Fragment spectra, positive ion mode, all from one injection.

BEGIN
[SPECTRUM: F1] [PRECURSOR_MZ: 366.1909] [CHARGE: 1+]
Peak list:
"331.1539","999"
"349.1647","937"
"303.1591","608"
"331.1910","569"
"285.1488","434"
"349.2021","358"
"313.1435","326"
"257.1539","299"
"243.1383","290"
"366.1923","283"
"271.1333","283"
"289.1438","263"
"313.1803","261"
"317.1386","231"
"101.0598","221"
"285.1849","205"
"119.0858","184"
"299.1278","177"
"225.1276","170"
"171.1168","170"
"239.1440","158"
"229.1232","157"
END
Likely formula C19H24O6 ([M+NH4]+, ion C19H28NO6+). Estimated probability 0.96. RT 7.4 min.
Annotated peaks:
  101.0598 C5H9O2+
  119.0858 C9H11+
  171.1168 C13H15+ (loss of C6H13NO6)
  225.1276 C16H17O+ (loss of C3H11NO5)
  229.1232 C15H17O2+ (loss of C4H11NO4)
  239.1440 C17H19O+ (loss of C2H9NO5)
  243.1383 C16H19O2+ (loss of C3H9NO4)
  257.1539 C17H21O2+ (loss of C2H7NO4)
  271.1333 C17H19O3+ (loss of C2H9NO3)
  285.1488 C18H21O3+ (loss of CH7NO3)
  289.1438 C17H21O4+ (loss of C2H7NO2)
  299.1278 C18H19O4+ (loss of CH9NO2)
  303.1591 C18H23O4+ (loss of CH5NO2)
  313.1435 C19H21O4+ (loss of 2 H2O + NH3)
  317.1386 C18H21O5+ (loss of CH7NO)
  331.1539 C19H23O5+ (loss of H2O + NH3)
  349.1647 C19H25O6+ (loss of NH3)
  366.1923 C19H28NO6+ (precursor)

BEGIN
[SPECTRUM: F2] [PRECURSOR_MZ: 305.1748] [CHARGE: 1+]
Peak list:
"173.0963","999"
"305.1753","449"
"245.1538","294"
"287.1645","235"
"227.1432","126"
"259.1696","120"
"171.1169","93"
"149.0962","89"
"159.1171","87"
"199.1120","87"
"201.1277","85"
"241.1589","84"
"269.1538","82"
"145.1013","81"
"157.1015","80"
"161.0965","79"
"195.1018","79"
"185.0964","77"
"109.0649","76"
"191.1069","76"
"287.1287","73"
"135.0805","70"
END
Ion formula C18H25O4+; adduct and structure open. Estimated probability 1.00. RT 7.3 min.
Annotated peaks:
  109.0649 C7H9O+ (loss of C11H16O3)
  135.0805 C9H11O+ (loss of C9H14O3)
  149.0962 C10H13O+ (loss of C8H12O3)
  157.1015 C12H13+ (loss of C6H12O4)
  159.1171 C12H15+ (loss of C6H10O4)
  161.0965 C11H13O+ (loss of C7H12O3)
  171.1169 C13H15+ (loss of C5H10O4)
  173.0963 C12H13O+ (loss of C6H12O3)
  185.0964 C13H13O+ (loss of C5H12O3)
  191.1069 C12H15O2+ (loss of C6H10O2)
  195.1018 C11H15O3+ (loss of C7H10O)
  199.1120 C14H15O+ (loss of C4H10O3)
  201.1277 C14H17O+ (loss of C4H8O3)
  227.1432 C16H19O+ (loss of C2H6O3)
  241.1589 C17H21O+ (loss of CH2O2 + H2O)
  245.1538 C16H21O2+ (loss of C2H4O2)
  259.1696 C17H23O2+ (loss of CH2O2)
  269.1538 C18H21O2+ (loss of 2 H2O)
  287.1645 C18H23O3+ (loss of H2O)
  305.1753 C18H25O4+ (precursor)

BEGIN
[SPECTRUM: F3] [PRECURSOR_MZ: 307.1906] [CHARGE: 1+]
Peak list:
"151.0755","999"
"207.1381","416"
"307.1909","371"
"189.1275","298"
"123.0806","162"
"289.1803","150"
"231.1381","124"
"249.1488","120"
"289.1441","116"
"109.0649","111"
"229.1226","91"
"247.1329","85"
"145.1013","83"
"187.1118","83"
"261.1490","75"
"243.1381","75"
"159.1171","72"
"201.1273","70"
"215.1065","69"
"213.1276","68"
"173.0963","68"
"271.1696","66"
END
Ion formula C18H27O4+; adduct and structure open. Estimated probability 1.00. RT 7.0 min.
Annotated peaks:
  109.0649 C7H9O+ (loss of C11H18O3)
  123.0806 C8H11O+ (loss of C10H16O3)
  151.0755 C9H11O2+ (loss of C9H16O2)
  159.1171 C12H15+ (loss of C6H12O4)
  173.0963 C12H13O+ (loss of C6H14O3)
  187.1118 C13H15O+ (loss of C5H12O3)
  189.1275 C13H17O+ (loss of C5H10O3)
  201.1273 C14H17O+ (loss of C4H10O3)
  207.1381 C13H19O2+ (loss of C5H8O2)
  213.1276 C15H17O+ (loss of C3H10O3)
  229.1226 C15H17O2+ (loss of C3H10O2)
  231.1381 C15H19O2+ (loss of C3H8O2)
  243.1381 C16H19O2+ (loss of C2H8O2)
  247.1329 C15H19O3+ (loss of C3H8O)
  249.1488 C15H21O3+ (loss of C3H6O)
  261.1490 C16H21O3+ (loss of C2H6O)
  271.1696 C18H23O2+ (loss of 2 H2O)
  289.1803 C18H25O3+ (loss of H2O)
  307.1909 C18H27O4+ (precursor)

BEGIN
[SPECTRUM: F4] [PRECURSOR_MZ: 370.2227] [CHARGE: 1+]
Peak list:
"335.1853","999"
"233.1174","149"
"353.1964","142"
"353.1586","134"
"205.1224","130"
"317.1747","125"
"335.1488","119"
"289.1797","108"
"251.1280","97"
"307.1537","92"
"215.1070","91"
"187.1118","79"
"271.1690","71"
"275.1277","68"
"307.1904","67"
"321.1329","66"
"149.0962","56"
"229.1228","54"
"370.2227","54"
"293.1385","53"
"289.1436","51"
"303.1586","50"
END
Likely formula C19H28O6 ([M+NH4]+, ion C19H32NO6+). Estimated probability 0.98. RT 7.3 min.
Annotated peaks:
  149.0962 C10H13O+
  187.1118 C13H15O+ (loss of C6H17NO5)
  205.1224 C13H17O2+ (loss of C6H15NO4)
  251.1280 C14H19O4+ (loss of C5H13NO2)
  271.1690 C18H23O2+ (loss of CH9NO4)
  275.1277 C16H19O4+ (loss of C3H13NO2)
  289.1436 C17H21O4+ (loss of C2H11NO2)
  289.1797 C18H25O3+ (loss of CH7NO3)
  293.1385 C16H21O5+ (loss of C3H11NO)
  303.1586 C18H23O4+ (loss of CH9NO2)
  307.1537 C17H23O5+ (loss of C2H9NO)
  307.1904 C18H27O4+ (loss of CH5NO2)
  317.1747 C19H25O4+ (loss of 2 H2O + NH3)
  335.1853 C19H27O5+ (loss of H2O + NH3)
  353.1964 C19H29O6+ (loss of NH3)
  370.2227 C19H32NO6+ (precursor)

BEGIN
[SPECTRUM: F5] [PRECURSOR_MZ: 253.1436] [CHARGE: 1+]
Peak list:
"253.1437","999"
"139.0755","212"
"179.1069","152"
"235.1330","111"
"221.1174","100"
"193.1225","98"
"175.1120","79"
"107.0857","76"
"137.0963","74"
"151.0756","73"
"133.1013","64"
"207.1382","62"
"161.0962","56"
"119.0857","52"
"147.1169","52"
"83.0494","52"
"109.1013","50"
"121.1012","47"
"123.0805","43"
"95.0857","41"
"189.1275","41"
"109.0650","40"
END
Likely formula C14H20O4 ([M+H]+, ion C14H21O4+). Estimated probability 0.85. RT 7.1 min.
Annotated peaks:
  83.0494 C5H7O+ (loss of C9H14O3)
  95.0857 C7H11+ (loss of C7H10O4)
  107.0857 C8H11+ (loss of C6H10O4)
  109.0650 C7H9O+ (loss of C7H12O3)
  109.1013 C8H13+ (loss of C6H8O4)
  119.0857 C9H11+ (loss of C5H10O4)
  121.1012 C9H13+ (loss of C5H8O4)
  123.0805 C8H11O+ (loss of C6H10O3)
  137.0963 C9H13O+ (loss of C5H8O3)
  139.0755 C8H11O2+ (loss of C6H10O2)
  147.1169 C11H15+ (loss of C3H6O4)
  151.0756 C9H11O2+ (loss of C5H10O2)
  161.0962 C11H13O+ (loss of C3H8O3)
  175.1120 C12H15O+ (loss of C2H6O3)
  179.1069 C11H15O2+ (loss of C3H6O2)
  189.1275 C13H17O+ (loss of CH2O2 + H2O)
  193.1225 C12H17O2+ (loss of C2H4O2)
  207.1382 C13H19O2+ (loss of CH2O2)
  221.1174 C13H17O3+ (loss of CH4O)
  235.1330 C14H19O3+ (loss of H2O)
  253.1437 C14H21O4+ (precursor)

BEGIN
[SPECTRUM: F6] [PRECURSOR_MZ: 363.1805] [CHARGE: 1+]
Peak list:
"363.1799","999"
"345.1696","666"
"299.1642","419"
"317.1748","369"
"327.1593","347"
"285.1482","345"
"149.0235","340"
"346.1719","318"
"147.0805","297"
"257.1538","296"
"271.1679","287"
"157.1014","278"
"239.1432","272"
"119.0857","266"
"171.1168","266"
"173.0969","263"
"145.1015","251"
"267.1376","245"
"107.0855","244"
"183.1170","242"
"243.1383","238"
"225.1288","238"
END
Ion formula C20H27O6+; adduct and structure open. Estimated probability 1.00. RT 7.2 min.
Annotated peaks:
  107.0855 C8H11+
  119.0857 C9H11+
  147.0805 C10H11O+
  149.0235 C8H5O3+
  157.1014 C12H13+
  171.1168 C13H15+ (loss of C7H12O6)
  173.0969 C12H13O+ (loss of C8H14O5)
  183.1170 C14H15+ (loss of C6H12O6)
  239.1432 C17H19O+ (loss of C3H8O5)
  243.1383 C16H19O2+ (loss of C4H8O4)
  257.1538 C17H21O2+ (loss of C3H6O4)
  267.1376 C18H19O2+ (loss of C2H8O4)
  285.1482 C18H21O3+ (loss of C2H6O3)
  299.1642 C19H23O3+ (loss of CH2O2 + H2O)
  317.1748 C19H25O4+ (loss of CH2O2)
  327.1593 C20H23O4+ (loss of 2 H2O)
  345.1696 C20H25O5+ (loss of H2O)
  363.1799 C20H27O6+ (precursor)

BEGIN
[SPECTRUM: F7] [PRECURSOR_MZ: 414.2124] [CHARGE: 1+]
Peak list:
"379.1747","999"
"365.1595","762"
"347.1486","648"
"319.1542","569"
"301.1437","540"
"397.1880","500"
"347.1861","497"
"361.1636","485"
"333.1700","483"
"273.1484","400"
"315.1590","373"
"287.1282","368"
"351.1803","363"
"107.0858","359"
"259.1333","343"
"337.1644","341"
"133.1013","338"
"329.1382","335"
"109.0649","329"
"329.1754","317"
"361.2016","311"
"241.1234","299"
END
Likely formula C20H28O8 ([M+NH4]+, ion C20H32NO8+). Estimated probability 0.94. RT 7.3 min.
Annotated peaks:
  107.0858 C8H11+
  109.0649 C7H9O+
  273.1484 C17H21O3+ (loss of C3H11NO5)
  287.1282 C17H19O4+ (loss of C3H13NO4)
  301.1437 C18H21O4+ (loss of C2H11NO4)
  315.1590 C19H23O4+ (loss of CH9NO4)
  319.1542 C18H23O5+ (loss of C2H9NO3)
  329.1382 C19H21O5+ (loss of CH11NO3)
  333.1700 C19H25O5+ (loss of CH7NO3)
  337.1644 C18H25O6+ (loss of C2H7NO2)
  347.1486 C19H23O6+ (loss of CH9NO2)
  351.1803 C19H27O6+ (loss of CH5NO2)
  365.1595 C19H25O7+ (loss of CH7NO)
  379.1747 C20H27O7+ (loss of H2O + NH3)

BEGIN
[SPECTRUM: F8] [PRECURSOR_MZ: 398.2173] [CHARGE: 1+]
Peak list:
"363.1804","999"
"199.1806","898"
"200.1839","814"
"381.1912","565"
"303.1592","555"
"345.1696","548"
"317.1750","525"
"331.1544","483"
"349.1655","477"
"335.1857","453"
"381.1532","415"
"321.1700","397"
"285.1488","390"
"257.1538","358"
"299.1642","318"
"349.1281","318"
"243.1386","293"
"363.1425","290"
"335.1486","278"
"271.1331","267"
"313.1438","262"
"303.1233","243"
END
Likely formula C20H28O7 ([M+NH4]+, ion C20H32NO7+). Estimated probability 0.95. RT 7.4 min.
Annotated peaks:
  257.1538 C17H21O2+ (loss of C3H11NO5)
  271.1331 C17H19O3+ (loss of C3H13NO4)
  285.1488 C18H21O3+ (loss of C2H11NO4)
  299.1642 C19H23O3+ (loss of CH9NO4)
  303.1233 C17H19O5+ (loss of C3H13NO2)
  303.1592 C18H23O4+ (loss of C2H9NO3)
  313.1438 C19H21O4+ (loss of CH11NO3)
  317.1750 C19H25O4+ (loss of CH7NO3)
  321.1700 C18H25O5+ (loss of C2H7NO2)
  331.1544 C19H23O5+ (loss of CH9NO2)
  335.1486 C18H23O6+ (loss of C2H9NO)
  335.1857 C19H27O5+ (loss of CH5NO2)
  345.1696 C20H25O5+ (loss of 2 H2O + NH3)
  349.1655 C19H25O6+ (loss of CH7NO)
  363.1804 C20H27O6+ (loss of H2O + NH3)
  381.1912 C20H29O7+ (loss of NH3)

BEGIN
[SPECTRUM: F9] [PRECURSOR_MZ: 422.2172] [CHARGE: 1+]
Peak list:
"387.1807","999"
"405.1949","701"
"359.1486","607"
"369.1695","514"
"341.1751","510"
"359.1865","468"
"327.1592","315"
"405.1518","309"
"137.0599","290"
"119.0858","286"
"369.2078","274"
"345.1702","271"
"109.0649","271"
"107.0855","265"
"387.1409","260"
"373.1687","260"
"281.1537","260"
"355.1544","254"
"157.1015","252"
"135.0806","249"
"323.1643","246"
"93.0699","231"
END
Likely formula C22H28O7 ([M+NH4]+, ion C22H32NO7+). Estimated probability 0.94. RT 7.2 min.
Annotated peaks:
  93.0699 C7H9+
  107.0855 C8H11+
  109.0649 C7H9O+
  119.0858 C9H11+
  135.0806 C9H11O+
  137.0599 C8H9O2+
  157.1015 C12H13+
  281.1537 C19H21O2+ (loss of C3H11NO5)
  323.1643 C21H23O3+ (loss of CH9NO4)
  327.1592 C20H23O4+ (loss of C2H9NO3)
  341.1751 C21H25O4+ (loss of CH7NO3)
  345.1702 C20H25O5+ (loss of C2H7NO2)
  355.1544 C21H23O5+ (loss of CH9NO2)
  359.1486 C20H23O6+ (loss of C2H9NO)
  359.1865 C21H27O5+ (loss of CH5NO2)
  369.1695 C22H25O5+ (loss of 2 H2O + NH3)
  387.1807 C22H27O6+ (loss of H2O + NH3)

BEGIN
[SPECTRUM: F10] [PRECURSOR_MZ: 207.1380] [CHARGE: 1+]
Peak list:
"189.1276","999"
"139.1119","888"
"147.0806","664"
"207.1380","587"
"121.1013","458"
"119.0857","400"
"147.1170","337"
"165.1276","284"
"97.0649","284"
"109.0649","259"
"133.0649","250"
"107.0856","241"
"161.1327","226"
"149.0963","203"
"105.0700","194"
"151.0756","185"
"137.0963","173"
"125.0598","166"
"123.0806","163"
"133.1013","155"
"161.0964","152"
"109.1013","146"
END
Ion formula C13H19O2+; adduct and structure open. Estimated probability 1.00. RT 7.2 min.
Annotated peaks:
  97.0649 C6H9O+ (loss of C7H10O)
  105.0700 C8H9+ (loss of C5H10O2)
  107.0856 C8H11+ (loss of C5H8O2)
  109.0649 C7H9O+ (loss of C6H10O)
  109.1013 C8H13+ (loss of C5H6O2)
  119.0857 C9H11+ (loss of C4H8O2)
  121.1013 C9H13+ (loss of C4H6O2)
  123.0806 C8H11O+ (loss of C5H8O)
  125.0598 C7H9O2+ (loss of C6H10)
  133.0649 C9H9O+ (loss of C4H10O)
  137.0963 C9H13O+ (loss of C4H6O)
  139.1119 C9H15O+ (loss of C4H4O)
  147.0806 C10H11O+ (loss of C3H8O)
  147.1170 C11H15+ (loss of C2H4O2)
  149.0963 C10H13O+ (loss of C3H6O)
  151.0756 C9H11O2+ (loss of C4H8)
  161.0964 C11H13O+ (loss of C2H6O)
  161.1327 C12H17+ (loss of CH2O2)
  165.1276 C11H17O+ (loss of C2H2O)
  189.1276 C13H17O+ (loss of H2O)
  207.1380 C13H19O2+ (precursor)

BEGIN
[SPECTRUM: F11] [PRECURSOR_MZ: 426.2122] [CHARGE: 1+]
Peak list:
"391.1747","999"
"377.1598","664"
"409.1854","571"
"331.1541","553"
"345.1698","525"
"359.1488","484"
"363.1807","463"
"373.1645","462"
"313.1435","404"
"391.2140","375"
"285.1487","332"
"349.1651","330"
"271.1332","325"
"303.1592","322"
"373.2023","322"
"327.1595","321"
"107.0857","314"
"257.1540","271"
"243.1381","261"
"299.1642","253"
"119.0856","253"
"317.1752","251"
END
Likely formula C21H28O8 ([M+NH4]+, ion C21H32NO8+). Estimated probability 0.98. RT 7.2 min.
Annotated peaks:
  107.0857 C8H11+
  119.0856 C9H11+
  243.1381 C16H19O2+ (loss of C5H13NO6)
  257.1540 C17H21O2+ (loss of C4H11NO6)
  285.1487 C18H21O3+ (loss of C3H11NO5)
  299.1642 C19H23O3+ (loss of C2H9NO5)
  303.1592 C18H23O4+ (loss of C3H9NO4)
  313.1435 C19H21O4+ (loss of C2H11NO4)
  317.1752 C19H25O4+ (loss of C2H7NO4)
  327.1595 C20H23O4+ (loss of CH9NO4)
  331.1541 C19H23O5+ (loss of C2H9NO3)
  345.1698 C20H25O5+ (loss of CH7NO3)
  349.1651 C19H25O6+ (loss of C2H7NO2)
  359.1488 C20H23O6+ (loss of CH9NO2)
  363.1807 C20H27O6+ (loss of CH5NO2)
  373.1645 C21H25O6+ (loss of 2 H2O + NH3)
  377.1598 C20H25O7+ (loss of CH7NO)
  391.1747 C21H27O7+ (loss of H2O + NH3)
  409.1854 C21H29O8+ (loss of NH3)

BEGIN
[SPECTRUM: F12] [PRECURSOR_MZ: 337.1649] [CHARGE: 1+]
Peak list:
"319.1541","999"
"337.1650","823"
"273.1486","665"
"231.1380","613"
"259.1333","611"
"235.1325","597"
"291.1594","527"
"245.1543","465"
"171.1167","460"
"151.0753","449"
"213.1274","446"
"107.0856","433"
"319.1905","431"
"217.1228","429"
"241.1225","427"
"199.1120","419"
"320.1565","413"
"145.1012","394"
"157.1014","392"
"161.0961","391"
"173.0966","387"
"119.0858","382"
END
Ion formula C18H25O6+; adduct and structure open. Estimated probability 1.00. RT 7.0 min.
Annotated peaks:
  107.0856 C8H11+
  119.0858 C9H11+
  151.0753 C9H11O2+ (loss of C9H14O4)
  157.1014 C12H13+ (loss of C6H12O6)
  161.0961 C11H13O+ (loss of C7H12O5)
  171.1167 C13H15+ (loss of C5H10O6)
  173.0966 C12H13O+ (loss of C6H12O5)
  199.1120 C14H15O+ (loss of C4H10O5)
  213.1274 C15H17O+ (loss of C3H8O5)
  217.1228 C14H17O2+ (loss of C4H8O4)
  231.1380 C15H19O2+ (loss of C3H6O4)
  235.1325 C14H19O3+ (loss of C4H6O3)
  241.1225 C16H17O2+ (loss of C2H8O4)
  245.1543 C16H21O2+ (loss of C2H4O4)
  259.1333 C16H19O3+ (loss of C2H6O3)
  273.1486 C17H21O3+ (loss of CH2O2 + H2O)
  291.1594 C17H23O4+ (loss of CH2O2)
  319.1541 C18H23O5+ (loss of H2O)
  337.1650 C18H25O6+ (precursor)

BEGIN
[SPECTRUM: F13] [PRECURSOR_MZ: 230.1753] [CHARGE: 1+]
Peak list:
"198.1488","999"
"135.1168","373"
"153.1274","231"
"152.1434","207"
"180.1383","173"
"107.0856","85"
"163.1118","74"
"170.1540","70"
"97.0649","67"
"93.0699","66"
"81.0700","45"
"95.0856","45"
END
Likely formula C12H23NO3 ([M+H]+, ion C12H24NO3+). Class: Fatty Acyls. Estimated probability 1.00. RT 7.3 min.
Annotated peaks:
  81.0700 C6H9+ (loss of C6H15NO3)
  93.0699 C7H9+ (loss of C5H15NO3)
  95.0856 C7H11+ (loss of C5H13NO3)
  97.0649 C6H9O+ (loss of C6H15NO2)
  107.0856 C8H11+ (loss of C4H13NO3)
  135.1168 C10H15+ (loss of C2H9NO3)
  152.1434 C10H18N+ (loss of C2H6O3)
  153.1274 C10H17O+ (loss of C2H7NO2)
  163.1118 C11H15O+ (loss of CH9NO2)
  170.1540 C10H20NO+ (loss of C2H4O2)
  180.1383 C11H18NO+ (loss of CH6O2)
  198.1488 C11H20NO2+ (loss of CH4O)

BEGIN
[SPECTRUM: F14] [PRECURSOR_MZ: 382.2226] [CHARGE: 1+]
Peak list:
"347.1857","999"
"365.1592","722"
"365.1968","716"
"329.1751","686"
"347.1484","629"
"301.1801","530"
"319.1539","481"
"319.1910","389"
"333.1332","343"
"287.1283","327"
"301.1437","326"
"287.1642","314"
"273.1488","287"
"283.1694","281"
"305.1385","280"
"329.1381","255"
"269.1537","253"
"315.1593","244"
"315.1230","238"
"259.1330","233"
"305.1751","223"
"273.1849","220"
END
Likely formula C20H28O6 ([M+NH4]+, ion C20H32NO6+). Estimated probability 0.99. RT 7.2 min.
Annotated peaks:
  269.1537 C18H21O2+ (loss of C2H11NO4)
  273.1488 C17H21O3+ (loss of C3H11NO3)
  273.1849 C18H25O2+ (loss of C2H7NO4)
  283.1694 C19H23O2+ (loss of CH9NO4)
  287.1283 C17H19O4+ (loss of C3H13NO2)
  287.1642 C18H23O3+ (loss of C2H9NO3)
  301.1437 C18H21O4+ (loss of C2H11NO2)
  301.1801 C19H25O3+ (loss of CH7NO3)
  305.1385 C17H21O5+ (loss of C3H11NO)
  305.1751 C18H25O4+ (loss of C2H7NO2)
  315.1593 C19H23O4+ (loss of CH9NO2)
  319.1539 C18H23O5+ (loss of C2H9NO)
  319.1910 C19H27O4+ (loss of CH5NO2)
  329.1751 C20H25O4+ (loss of 2 H2O + NH3)
  347.1857 C20H27O5+ (loss of H2O + NH3)
  365.1968 C20H29O6+ (loss of NH3)

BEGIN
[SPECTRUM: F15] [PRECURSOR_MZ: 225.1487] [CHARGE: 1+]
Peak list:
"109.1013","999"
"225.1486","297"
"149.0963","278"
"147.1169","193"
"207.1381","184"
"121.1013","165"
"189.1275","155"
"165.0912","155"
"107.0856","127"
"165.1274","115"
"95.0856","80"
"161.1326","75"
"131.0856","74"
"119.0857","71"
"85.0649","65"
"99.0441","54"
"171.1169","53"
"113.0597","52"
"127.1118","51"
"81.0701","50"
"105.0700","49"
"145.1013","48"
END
Likely formula C13H20O3 ([M+H]+, ion C13H21O3+). Estimated probability 0.90. RT 7.0 min.
Annotated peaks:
  81.0701 C6H9+ (loss of C7H12O3)
  85.0649 C5H9O+ (loss of C8H12O2)
  95.0856 C7H11+ (loss of C6H10O3)
  99.0441 C5H7O2+ (loss of C8H14O)
  105.0700 C8H9+ (loss of C5H12O3)
  107.0856 C8H11+ (loss of C5H10O3)
  109.1013 C8H13+ (loss of C5H8O3)
  113.0597 C6H9O2+ (loss of C7H12O)
  119.0857 C9H11+ (loss of C4H10O3)
  121.1013 C9H13+ (loss of C4H8O3)
  127.1118 C8H15O+ (loss of C5H6O2)
  131.0856 C10H11+ (loss of C3H10O3)
  147.1169 C11H15+ (loss of C2H6O3)
  149.0963 C10H13O+ (loss of C3H8O2)
  161.1326 C12H17+ (loss of CH2O2 + H2O)
  165.0912 C10H13O2+ (loss of C3H8O)
  165.1274 C11H17O+ (loss of C2H4O2)
  171.1169 C13H15+ (loss of 3 H2O)
  189.1275 C13H17O+ (loss of 2 H2O)
  207.1381 C13H19O2+ (loss of H2O)
  225.1486 C13H21O3+ (precursor)

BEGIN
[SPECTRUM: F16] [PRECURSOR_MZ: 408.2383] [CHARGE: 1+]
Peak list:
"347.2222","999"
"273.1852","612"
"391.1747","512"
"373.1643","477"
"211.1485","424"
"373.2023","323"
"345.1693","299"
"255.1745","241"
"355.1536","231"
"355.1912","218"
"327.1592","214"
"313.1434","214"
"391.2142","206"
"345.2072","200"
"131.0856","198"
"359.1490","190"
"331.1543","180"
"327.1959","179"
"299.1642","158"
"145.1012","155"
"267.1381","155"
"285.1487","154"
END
Likely formula C22H30O6 ([M+NH4]+, ion C22H34NO6+). Estimated probability 0.96. RT 7.3 min.
Annotated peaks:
  131.0856 C10H11+
  211.1485 C16H19+ (loss of C6H15NO6)
  255.1745 C18H23O+ (loss of C4H11NO5)
  273.1852 C18H25O2+ (loss of C4H9NO4)
  299.1642 C19H23O3+ (loss of C3H11NO3)
  313.1434 C19H21O4+ (loss of C3H13NO2)
  327.1592 C20H23O4+ (loss of C2H11NO2)
  327.1959 C21H27O3+ (loss of CH7NO3)
  331.1543 C19H23O5+ (loss of C3H11NO)
  345.1693 C20H25O5+ (loss of C2H9NO)
  345.2072 C21H29O4+ (loss of CH5NO2)
  347.2222 C21H31O4+ (loss of CH3NO2)
  355.1912 C22H27O4+ (loss of 2 H2O + NH3)
  373.2023 C22H29O5+ (loss of H2O + NH3)

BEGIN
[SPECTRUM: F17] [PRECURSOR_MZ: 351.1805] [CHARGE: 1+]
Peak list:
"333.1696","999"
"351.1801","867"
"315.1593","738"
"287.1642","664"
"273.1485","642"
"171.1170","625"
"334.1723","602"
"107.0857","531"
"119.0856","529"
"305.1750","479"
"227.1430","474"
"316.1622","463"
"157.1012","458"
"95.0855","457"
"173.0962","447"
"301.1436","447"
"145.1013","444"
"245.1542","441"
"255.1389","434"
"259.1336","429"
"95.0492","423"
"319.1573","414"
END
Ion formula C19H27O6+; adduct and structure open. Estimated probability 1.00. RT 7.2 min.
Annotated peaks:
  95.0492 C6H7O+
  95.0855 C7H11+
  107.0857 C8H11+
  119.0856 C9H11+
  157.1012 C12H13+ (loss of C7H14O6)
  171.1170 C13H15+ (loss of C6H12O6)
  173.0962 C12H13O+ (loss of C7H14O5)
  227.1430 C16H19O+ (loss of C3H8O5)
  245.1542 C16H21O2+ (loss of C3H6O4)
  255.1389 C17H19O2+ (loss of C2H8O4)
  259.1336 C16H19O3+ (loss of C3H8O3)
  273.1485 C17H21O3+ (loss of C2H6O3)
  287.1642 C18H23O3+ (loss of CH2O2 + H2O)
  301.1436 C18H21O4+ (loss of CH6O2)
  305.1750 C18H25O4+ (loss of CH2O2)
  315.1593 C19H23O4+ (loss of 2 H2O)
  333.1696 C19H25O5+ (loss of H2O)
  351.1801 C19H27O6+ (precursor)

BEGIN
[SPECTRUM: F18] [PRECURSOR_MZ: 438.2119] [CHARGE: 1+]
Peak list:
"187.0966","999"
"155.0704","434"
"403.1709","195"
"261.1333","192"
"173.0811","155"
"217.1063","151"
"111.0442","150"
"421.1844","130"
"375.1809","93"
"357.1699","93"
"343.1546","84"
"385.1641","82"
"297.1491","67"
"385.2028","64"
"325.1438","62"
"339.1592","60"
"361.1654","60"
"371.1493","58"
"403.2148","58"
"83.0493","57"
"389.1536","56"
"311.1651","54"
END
Likely formula C22H28O8 ([M+NH4]+, ion C22H32NO8+). Estimated probability 0.97. RT 7.0 min.
Annotated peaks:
  83.0493 C5H7O+
  111.0442 C6H7O2+
  155.0704 C8H11O3+
  173.0811 C8H13O4+
  187.0966 C9H15O4+
  261.1333 C12H21O6+ (loss of C10H11NO2)
  297.1491 C19H21O3+ (loss of C3H11NO5)
  311.1651 C20H23O3+ (loss of C2H9NO5)
  325.1438 C20H21O4+ (loss of C2H11NO4)
  339.1592 C21H23O4+ (loss of CH9NO4)
  343.1546 C20H23O5+ (loss of C2H9NO3)
  357.1699 C21H25O5+ (loss of CH7NO3)
  361.1654 C20H25O6+ (loss of C2H7NO2)
  371.1493 C21H23O6+ (loss of CH9NO2)
  375.1809 C21H27O6+ (loss of CH5NO2)
  385.1641 C22H25O6+ (loss of 2 H2O + NH3)

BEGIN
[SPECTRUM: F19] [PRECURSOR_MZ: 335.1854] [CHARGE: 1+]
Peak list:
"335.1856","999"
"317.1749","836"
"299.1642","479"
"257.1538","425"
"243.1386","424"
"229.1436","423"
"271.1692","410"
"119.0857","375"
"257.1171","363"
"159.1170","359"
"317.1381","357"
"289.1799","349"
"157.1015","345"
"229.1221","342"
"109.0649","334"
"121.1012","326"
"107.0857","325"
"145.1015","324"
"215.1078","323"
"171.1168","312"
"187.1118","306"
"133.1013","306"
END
Ion formula C19H27O5+; adduct and structure open. Estimated probability 1.00. RT 7.4 min.
Annotated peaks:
  107.0857 C8H11+
  109.0649 C7H9O+
  119.0857 C9H11+
  121.1012 C9H13+
  157.1015 C12H13+ (loss of C7H14O5)
  159.1170 C12H15+ (loss of C7H12O5)
  171.1168 C13H15+ (loss of C6H12O5)
  187.1118 C13H15O+ (loss of C6H12O4)
  215.1078 C14H15O2+ (loss of C5H12O3)
  229.1221 C15H17O2+ (loss of C4H10O3)
  229.1436 C12H21O4+ (loss of C7H6O)
  243.1386 C16H19O2+ (loss of C3H8O3)
  257.1171 C16H17O3+ (loss of C3H10O2)
  257.1538 C17H21O2+ (loss of C2H6O3)
  271.1692 C18H23O2+ (loss of CH2O2 + H2O)
  289.1799 C18H25O3+ (loss of CH2O2)
  299.1642 C19H23O3+ (loss of 2 H2O)
  317.1749 C19H25O4+ (loss of H2O)
  335.1856 C19H27O5+ (precursor)

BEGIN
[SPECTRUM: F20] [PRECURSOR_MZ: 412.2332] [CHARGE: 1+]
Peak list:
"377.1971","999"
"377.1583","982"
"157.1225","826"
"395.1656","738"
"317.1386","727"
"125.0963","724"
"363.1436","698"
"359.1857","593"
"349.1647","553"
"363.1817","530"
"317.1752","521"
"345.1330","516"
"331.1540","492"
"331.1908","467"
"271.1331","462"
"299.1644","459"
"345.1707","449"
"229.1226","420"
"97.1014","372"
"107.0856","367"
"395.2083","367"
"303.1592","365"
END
Likely formula C21H30O7 ([M+NH4]+, ion C21H34NO7+). Estimated probability 0.97. RT 7.3 min.
Annotated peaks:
  97.1014 C7H13+
  107.0856 C8H11+
  125.0963 C8H13O+
  157.1225 C9H17O2+
  299.1644 C19H23O3+ (loss of C2H11NO4)
  303.1592 C18H23O4+ (loss of C3H11NO3)
  317.1386 C18H21O5+ (loss of C3H13NO2)
  317.1752 C19H25O4+ (loss of C2H9NO3)
  331.1540 C19H23O5+ (loss of C2H11NO2)
  331.1908 C20H27O4+ (loss of CH7NO3)
  345.1707 C20H25O5+ (loss of CH9NO2)
  349.1647 C19H25O6+ (loss of C2H9NO)
  359.1857 C21H27O5+ (loss of 2 H2O + NH3)
  363.1817 C20H27O6+ (loss of CH7NO)
  377.1971 C21H29O6+ (loss of H2O + NH3)

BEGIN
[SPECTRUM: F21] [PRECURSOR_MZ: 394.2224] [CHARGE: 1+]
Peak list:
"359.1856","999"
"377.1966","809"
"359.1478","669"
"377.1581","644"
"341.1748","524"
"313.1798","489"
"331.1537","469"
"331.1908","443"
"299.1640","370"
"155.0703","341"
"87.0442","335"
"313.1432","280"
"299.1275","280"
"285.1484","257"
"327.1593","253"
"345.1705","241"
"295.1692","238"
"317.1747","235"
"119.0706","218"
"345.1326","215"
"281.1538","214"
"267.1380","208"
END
Likely formula C21H28O6 ([M+NH4]+, ion C21H32NO6+). Estimated probability 0.97. RT 7.4 min.
Annotated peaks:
  87.0442 C4H7O2+
  119.0706 C5H11O3+
  155.0703 C8H11O3+
  267.1380 C18H19O2+ (loss of C3H13NO4)
  281.1538 C19H21O2+ (loss of C2H11NO4)
  285.1484 C18H21O3+ (loss of C3H11NO3)
  295.1692 C20H23O2+ (loss of CH9NO4)
  299.1275 C18H19O4+ (loss of C3H13NO2)
  299.1640 C19H23O3+ (loss of C2H9NO3)
  313.1432 C19H21O4+ (loss of C2H11NO2)
  313.1798 C20H25O3+ (loss of CH7NO3)
  317.1747 C19H25O4+ (loss of C2H7NO2)
  327.1593 C20H23O4+ (loss of CH9NO2)
  331.1537 C19H23O5+ (loss of C2H9NO)
  331.1908 C20H27O4+ (loss of CH5NO2)
  341.1748 C21H25O4+ (loss of 2 H2O + NH3)
  345.1705 C20H25O5+ (loss of CH7NO)
  359.1856 C21H27O5+ (loss of H2O + NH3)
  377.1966 C21H29O6+ (loss of NH3)

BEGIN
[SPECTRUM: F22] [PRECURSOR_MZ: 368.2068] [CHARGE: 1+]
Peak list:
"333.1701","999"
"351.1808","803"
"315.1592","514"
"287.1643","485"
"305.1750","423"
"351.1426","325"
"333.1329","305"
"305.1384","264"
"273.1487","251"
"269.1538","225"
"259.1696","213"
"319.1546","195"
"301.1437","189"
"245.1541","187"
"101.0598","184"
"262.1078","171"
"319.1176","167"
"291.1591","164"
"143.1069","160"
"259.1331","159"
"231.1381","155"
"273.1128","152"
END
Likely formula C19H26O6 ([M+NH4]+, ion C19H30NO6+). Estimated probability 0.98. RT 6.9 min.
Annotated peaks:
  101.0598 C5H9O2+
  143.1069 C8H15O2+
  231.1381 C15H19O2+ (loss of C4H11NO4)
  245.1541 C16H21O2+ (loss of C3H9NO4)
  259.1331 C16H19O3+ (loss of C3H11NO3)
  259.1696 C17H23O2+ (loss of C2H7NO4)
  269.1538 C18H21O2+ (loss of CH9NO4)
  273.1128 C16H17O4+ (loss of C3H13NO2)
  273.1487 C17H21O3+ (loss of C2H9NO3)
  287.1643 C18H23O3+ (loss of CH7NO3)
  291.1591 C17H23O4+ (loss of C2H7NO2)
  301.1437 C18H21O4+ (loss of CH9NO2)
  305.1384 C17H21O5+ (loss of C2H9NO)
  305.1750 C18H25O4+ (loss of CH5NO2)
  315.1592 C19H23O4+ (loss of 2 H2O + NH3)
  319.1546 C18H23O5+ (loss of CH7NO)
  333.1701 C19H25O5+ (loss of H2O + NH3)
  351.1808 C19H27O6+ (loss of NH3)

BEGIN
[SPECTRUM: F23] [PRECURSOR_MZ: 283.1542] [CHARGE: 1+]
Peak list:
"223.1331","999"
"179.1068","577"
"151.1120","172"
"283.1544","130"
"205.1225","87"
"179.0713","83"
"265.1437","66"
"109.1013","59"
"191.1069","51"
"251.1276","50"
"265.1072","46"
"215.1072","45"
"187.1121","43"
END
Ion formula C15H23O5+; adduct and structure open. Estimated probability 1.00. RT 7.4 min.
Annotated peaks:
  109.1013 C8H13+ (loss of C7H10O5)
  151.1120 C10H15O+ (loss of C5H8O4)
  179.0713 C10H11O3+ (loss of C5H12O2)
  179.1068 C11H15O2+ (loss of C4H8O3)
  187.1121 C13H15O+ (loss of C2H8O4)
  191.1069 C12H15O2+ (loss of C3H8O3)
  205.1225 C13H17O2+ (loss of C2H6O3)
  215.1072 C14H15O2+ (loss of CH8O3)
  223.1331 C13H19O3+ (loss of C2H4O2)
  251.1276 C14H19O4+ (loss of CH4O)
  265.1437 C15H21O4+ (loss of H2O)
  283.1544 C15H23O5+ (precursor)

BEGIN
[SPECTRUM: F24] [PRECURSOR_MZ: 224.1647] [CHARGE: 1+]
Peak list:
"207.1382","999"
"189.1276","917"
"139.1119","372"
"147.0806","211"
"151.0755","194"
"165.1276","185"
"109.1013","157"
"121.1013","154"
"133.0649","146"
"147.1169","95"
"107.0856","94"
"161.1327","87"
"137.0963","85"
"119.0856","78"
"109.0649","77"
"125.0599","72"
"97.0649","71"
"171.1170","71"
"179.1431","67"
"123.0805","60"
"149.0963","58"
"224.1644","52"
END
Ion formula C13H22NO2+; adduct and structure open. Estimated probability 1.00. RT 7.1 min.
Annotated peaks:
  97.0649 C6H9O+ (loss of C7H13NO)
  107.0856 C8H11+ (loss of C5H11NO2)
  109.0649 C7H9O+ (loss of C6H13NO)
  109.1013 C8H13+ (loss of C5H9NO2)
  119.0856 C9H11+ (loss of C4H11NO2)
  121.1013 C9H13+ (loss of C4H9NO2)
  123.0805 C8H11O+ (loss of C5H11NO)
  125.0599 C7H9O2+ (loss of C6H13N)
  137.0963 C9H13O+ (loss of C4H9NO)
  139.1119 C9H15O+ (loss of C4H7NO)
  147.0806 C10H11O+ (loss of C3H11NO)
  147.1169 C11H15+ (loss of C2H7NO2)
  149.0963 C10H13O+ (loss of C3H9NO)
  151.0755 C9H11O2+ (loss of C4H11N)
  161.1327 C12H17+ (loss of CH5NO2)
  165.1276 C11H17O+ (loss of C2H5NO)
  171.1170 C13H15+ (loss of 2 H2O + NH3)
  179.1431 C12H19O+ (loss of CH3NO)
  189.1276 C13H17O+ (loss of H2O + NH3)
  207.1382 C13H19O2+ (loss of NH3)
  224.1644 C13H22NO2+ (precursor)

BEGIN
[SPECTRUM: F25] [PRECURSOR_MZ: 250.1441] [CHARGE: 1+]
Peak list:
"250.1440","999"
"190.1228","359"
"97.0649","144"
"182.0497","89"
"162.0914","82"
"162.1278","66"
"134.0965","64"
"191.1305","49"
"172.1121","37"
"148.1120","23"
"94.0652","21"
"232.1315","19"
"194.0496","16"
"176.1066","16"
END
Ion formula C14H20NO3+; adduct and structure open. Estimated probability 1.00. RT 6.9 min.
Annotated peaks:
  94.0652 C6H8N+ (loss of C8H12O3)
  97.0649 C6H9O+ (loss of C8H11NO2)
  134.0965 C9H12N+ (loss of C5H8O3)
  148.1120 C10H14N+ (loss of C4H6O3)
  162.0914 C10H12NO+ (loss of C4H8O2)
  162.1278 C11H16N+ (loss of C3H4O3)
  172.1121 C12H14N+ (loss of C2H6O3)
  176.1066 C11H14NO+ (loss of C3H6O2)
  190.1228 C12H16NO+ (loss of C2H4O2)
  191.1305 C12H17NO+•
  250.1440 C14H20NO3+ (precursor)

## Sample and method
Source given for the study: Ocean Environmental Samples
Instrument: Q Exactive
Method: Q Exactive
Data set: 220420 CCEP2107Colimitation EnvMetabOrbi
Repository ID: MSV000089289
